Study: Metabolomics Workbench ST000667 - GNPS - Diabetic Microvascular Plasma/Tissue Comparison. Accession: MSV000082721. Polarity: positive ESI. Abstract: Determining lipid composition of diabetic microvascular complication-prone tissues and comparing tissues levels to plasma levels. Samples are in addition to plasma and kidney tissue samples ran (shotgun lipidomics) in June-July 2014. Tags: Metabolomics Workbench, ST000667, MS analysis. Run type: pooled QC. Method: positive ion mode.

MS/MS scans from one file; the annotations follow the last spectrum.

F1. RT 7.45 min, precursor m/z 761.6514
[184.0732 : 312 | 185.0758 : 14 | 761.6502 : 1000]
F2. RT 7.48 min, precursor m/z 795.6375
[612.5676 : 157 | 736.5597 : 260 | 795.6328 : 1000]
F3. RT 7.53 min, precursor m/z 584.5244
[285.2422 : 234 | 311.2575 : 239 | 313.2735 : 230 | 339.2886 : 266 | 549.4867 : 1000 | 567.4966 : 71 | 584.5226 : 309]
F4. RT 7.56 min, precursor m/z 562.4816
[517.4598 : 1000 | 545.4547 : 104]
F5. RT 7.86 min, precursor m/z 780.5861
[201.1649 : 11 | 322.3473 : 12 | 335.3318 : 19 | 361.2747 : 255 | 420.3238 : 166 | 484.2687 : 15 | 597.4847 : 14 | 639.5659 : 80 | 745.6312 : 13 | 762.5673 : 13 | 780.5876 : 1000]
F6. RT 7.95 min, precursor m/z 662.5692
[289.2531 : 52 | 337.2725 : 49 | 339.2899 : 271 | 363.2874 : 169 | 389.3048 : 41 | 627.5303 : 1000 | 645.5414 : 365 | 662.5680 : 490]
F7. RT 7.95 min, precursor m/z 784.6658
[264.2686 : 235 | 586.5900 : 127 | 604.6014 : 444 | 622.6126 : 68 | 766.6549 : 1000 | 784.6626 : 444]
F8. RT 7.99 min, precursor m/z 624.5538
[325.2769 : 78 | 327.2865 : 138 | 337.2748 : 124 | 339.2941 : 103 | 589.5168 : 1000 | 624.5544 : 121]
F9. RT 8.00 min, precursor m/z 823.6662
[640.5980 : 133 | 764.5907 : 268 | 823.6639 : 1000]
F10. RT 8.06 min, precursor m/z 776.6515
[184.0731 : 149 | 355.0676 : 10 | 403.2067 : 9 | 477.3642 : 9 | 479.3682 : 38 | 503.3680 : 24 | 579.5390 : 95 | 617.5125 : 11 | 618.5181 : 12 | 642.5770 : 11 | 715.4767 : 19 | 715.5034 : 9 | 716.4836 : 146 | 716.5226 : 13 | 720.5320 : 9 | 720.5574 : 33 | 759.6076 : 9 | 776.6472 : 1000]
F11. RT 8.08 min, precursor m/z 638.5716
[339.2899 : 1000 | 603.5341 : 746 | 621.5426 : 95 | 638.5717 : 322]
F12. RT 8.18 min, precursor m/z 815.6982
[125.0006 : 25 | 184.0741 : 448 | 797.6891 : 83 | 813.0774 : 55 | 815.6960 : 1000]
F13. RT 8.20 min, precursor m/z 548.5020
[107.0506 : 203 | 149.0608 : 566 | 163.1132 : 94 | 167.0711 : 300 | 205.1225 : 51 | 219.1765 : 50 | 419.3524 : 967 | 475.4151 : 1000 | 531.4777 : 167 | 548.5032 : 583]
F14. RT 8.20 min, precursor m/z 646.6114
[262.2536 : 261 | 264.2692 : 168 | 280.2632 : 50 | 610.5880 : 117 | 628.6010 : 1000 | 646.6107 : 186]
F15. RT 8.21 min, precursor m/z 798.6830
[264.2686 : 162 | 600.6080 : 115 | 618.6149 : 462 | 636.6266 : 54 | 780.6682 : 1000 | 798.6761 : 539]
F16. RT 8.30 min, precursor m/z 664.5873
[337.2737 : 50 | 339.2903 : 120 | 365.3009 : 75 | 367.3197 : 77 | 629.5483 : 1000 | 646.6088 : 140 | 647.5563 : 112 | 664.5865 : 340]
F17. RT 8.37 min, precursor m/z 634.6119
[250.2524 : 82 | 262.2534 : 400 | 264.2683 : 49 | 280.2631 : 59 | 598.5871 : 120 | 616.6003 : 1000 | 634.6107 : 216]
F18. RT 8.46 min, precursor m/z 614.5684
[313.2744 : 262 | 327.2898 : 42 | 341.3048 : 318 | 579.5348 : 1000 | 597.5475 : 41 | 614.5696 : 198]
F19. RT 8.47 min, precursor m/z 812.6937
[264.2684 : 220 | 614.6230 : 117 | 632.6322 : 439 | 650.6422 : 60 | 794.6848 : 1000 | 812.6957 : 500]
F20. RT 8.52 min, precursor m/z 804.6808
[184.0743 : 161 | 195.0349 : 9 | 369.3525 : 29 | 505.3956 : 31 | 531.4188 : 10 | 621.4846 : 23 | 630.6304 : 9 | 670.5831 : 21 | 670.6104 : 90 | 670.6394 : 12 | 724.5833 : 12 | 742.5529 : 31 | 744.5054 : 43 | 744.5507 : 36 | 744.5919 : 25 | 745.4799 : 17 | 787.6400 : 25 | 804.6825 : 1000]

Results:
F1 (761.6514): Level 3: SM 38:0;O2 | C43H89N2O6P | [M+H]+. Only the total of carbons and double bonds is known.
Annotated peaks: 761.6502 = C43H90N2O6P+ (precursor); 184.0732 = C5H15NO4P+
F2 (795.6375): Likely formula C44H89N2O6P ([M+Na]+, ion C44H89N2NaO6P+).
Annotated peaks: 795.6328 = C44H89N2NaO6P+ (precursor); 736.5597 = C41H80NNaO6P+ (C3H9N lost)
F3 (584.5244): diacylglycerol; DG 32:1; C35H66O5; [M+NH4]+.
Annotated peaks: 584.5226 = C35H70NO5+ (precursor); 567.4966 = C35H67O5+ (NH3 lost); 549.4867 = C35H65O4+ (H2O + NH3 lost); 339.2886 = C21H39O3+; 313.2735 = C19H37O3+; 311.2575 = C19H35O3+; 285.2422 = C17H33O3+
F4 (562.4816): C35H64NO4+ fits the precursor and fragments; [M+NH4]+ of C35H60O4. Structure not assigned.
Annotated peaks: 545.4547 = C35H61O4+ (NH3 lost); 517.4598 = C34H61O3+ (CH3NO lost)
F5 (780.5861): Likely formula C45H82NO7P ([M+H]+, ion C45H83NO7P+). (p = 0.98).
Annotated peaks: 780.5876 = C45H83NO7P+ (precursor); 420.3238 = C22H47NO4P+; 361.2747 = C23H37O3+; 335.3318 = C23H43O+; 322.3473 = C22H44N+; 201.1649 = C15H21+
F6 (662.5692): Fragments are those of a diacylglycerol. Mass fits DG 18:1_20:3, C41H72O5, as [M+NH4]+. Double-bond positions are not determined.
Annotated peaks: 662.5680 = C41H76NO5+ (precursor); 389.3048 = C25H41O3+; 339.2899 = C21H39O3+; 337.2725 = C21H37O3+; 289.2531 = C20H33O+
F7 (784.6658): Likely formula C46H89NO8 ([M+H]+, ion C46H90NO8+).
Annotated peaks: 784.6626 = C46H90NO8+ (precursor); 766.6549 = C46H88NO7+ (H2O lost); 622.6126 = C40H80NO3+; 604.6014 = C40H78NO2+; 586.5900 = C40H76NO+; 264.2686 = C18H34N+
F8 (624.5538): Likely formula C38H70O5 ([M+NH4]+, ion C38H74NO5+).
Annotated peaks: 624.5544 = C38H74NO5+ (precursor); 589.5168 = C38H69O4+ (H2O + NH3 lost); 339.2941 = C24H37N+•; 337.2748 = C21H37O3+
F9 (823.6662): Lipid SM 41:1;O2 (C46H93N2O6P, [M+Na]+); chains and positions are not fixed. (p = 0.95).
Annotated peaks: 823.6639 = C46H93N2NaO6P+ (precursor); 764.5907 = C43H84NNaO6P+ (C3H9N lost)
F10 (776.6515): ether phosphatidylcholine; PC O-36:0; C44H90NO7P; [M+H]+.
Annotated peaks: 776.6472 = C44H91NO7P+ (precursor); 579.5390 = C37H71O4+; 184.0731 = C5H15NO4P+
F11 (638.5716): Likely formula C39H72O5 ([M+NH4]+, ion C39H76NO5+).
Annotated peaks: 638.5717 = C39H76NO5+ (precursor); 621.5426 = C39H73O5+ (NH3 lost); 603.5341 = C39H71O4+ (H2O + NH3 lost); 339.2899 = C21H39O3+
F12 (815.6982): [M+H]+ of SM 42:1;O2, C47H95N2O6P (rule-based lipid annotation).
Annotated peaks: 815.6960 = C47H96N2O6P+ (precursor); 797.6891 = C47H94N2O5P+ (H2O lost); 184.0741 = C5H15NO4P+; 125.0006 = C2H6O4P+
F13 (548.5020): Ion formula C35H66NO3+; adduct and structure open. (p = 1.00).
Annotated peaks: 548.5032 = C35H66NO3+ (precursor); 531.4777 = C35H63O3+ (NH3 lost); 475.4151 = C31H55O3+ (C4H11N lost); 419.3524 = C27H47O3+; 219.1765 = C15H23O+; 205.1225 = C13H17O2+; 167.0711 = C9H11O3+; 163.1132 = C11H15O+; 149.0608 = C9H9O2+; 107.0506 = C7H7O+
F14 (646.6114): Ion formula C42H80NO3+; adduct and structure open.
Annotated peaks: 646.6107 = C42H80NO3+ (precursor); 628.6010 = C42H78NO2+ (H2O lost); 280.2632 = C18H34NO+; 264.2692 = C18H34N+; 262.2536 = C18H32N+
F15 (798.6830): Ion C47H92NO8+; neutral C47H91NO8, RDBE 3; structure open.
Annotated peaks: 798.6761 = C47H92NO8+ (precursor); 780.6682 = C47H90NO7+ (H2O lost); 636.6266 = C41H82NO3+; 618.6149 = C45H78+•; 600.6080 = C41H78NO+; 264.2686 = C18H34N+
F16 (664.5873): Tentative composition C41H78NO5+.
Annotated peaks: 664.5865 = C41H78NO5+ (precursor); 629.5483 = C41H73O4+ (H2O + NH3 lost); 367.3197 = C23H43O3+; 339.2903 = C21H39O3+; 337.2737 = C21H37O3+
F17 (634.6119): Likely formula C41H79NO3 ([M+H]+, ion C41H80NO3+).
Annotated peaks: 634.6107 = C41H80NO3+ (precursor); 616.6003 = C41H78NO2+ (H2O lost); 280.2631 = C18H34NO+; 264.2683 = C18H34N+; 262.2534 = C18H32N+; 250.2524 = C17H32N+
F18 (614.5684): [M+NH4]+ of DG 16:0_18:0, C37H72O5 (rule-based lipid annotation).
Annotated peaks: 614.5696 = C37H76NO5+ (precursor); 597.5475 = C37H73O5+ (NH3 lost); 579.5348 = C37H71O4+ (H2O + NH3 lost); 341.3048 = C21H41O3+; 327.2898 = C20H39O3+; 313.2744 = C19H37O3+
F19 (812.6937): Likely formula C48H93NO8 ([M+H]+, ion C48H94NO8+).
Annotated peaks: 812.6957 = C48H94NO8+ (precursor); 794.6848 = C48H92NO7+ (H2O lost); 650.6422 = C42H84NO3+; 632.6322 = C42H82NO2+; 614.6230 = C42H80NO+; 264.2684 = C18H34N+
F20 (804.6808): Lipid: PC O-38:0 (C46H94NO7P, [M+H]+).
Annotated peaks: 804.6825 = C46H95NO7P+ (precursor); 621.4846 = C34H70O7P+; 531.4188 = C30H60O5P+; 369.3525 = C27H45+; 184.0743 = C5H15NO4P+
